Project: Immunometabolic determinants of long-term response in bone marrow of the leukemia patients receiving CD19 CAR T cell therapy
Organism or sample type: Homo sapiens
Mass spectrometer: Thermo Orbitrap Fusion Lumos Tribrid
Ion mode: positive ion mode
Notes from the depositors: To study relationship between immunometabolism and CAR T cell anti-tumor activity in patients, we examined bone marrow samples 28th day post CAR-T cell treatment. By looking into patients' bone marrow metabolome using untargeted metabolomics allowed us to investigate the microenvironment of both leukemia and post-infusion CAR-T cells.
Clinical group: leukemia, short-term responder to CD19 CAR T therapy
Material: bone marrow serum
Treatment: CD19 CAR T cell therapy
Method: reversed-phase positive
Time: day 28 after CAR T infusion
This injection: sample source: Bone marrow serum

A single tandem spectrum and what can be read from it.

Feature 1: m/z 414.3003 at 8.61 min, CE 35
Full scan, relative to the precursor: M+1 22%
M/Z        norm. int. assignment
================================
76.0390    100        C2H6NO2+
95.0851    57         C7H11+
105.0696   50         C8H9+
107.0852   73         C8H11+
121.1008   49         C9H13+
133.1008   55         C10H13+
135.1164   56         C10H15+
147.1164   58         C11H15+
149.1321   56         C11H17+
158.0807   68         C7H12NO3+ (*C(C)CCC(=O)NCC(=O)O)
159.1165   47         C12H15+
161.1321   69         C12H17+
175.1475   48         C13H19+
414.2995   76         precursor
Interpretation: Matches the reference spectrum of Glycoursodeoxycholic acid. Formula C26H43NO5, ion [M+H-2H2O]+, structure CC12CCC3C(C(O)CC4CC(O)CCC43C)C1CCC2C(C)CCC(=O)NCC(=O)O. (Lipids and lipid-like molecules / Steroids and steroid derivatives)
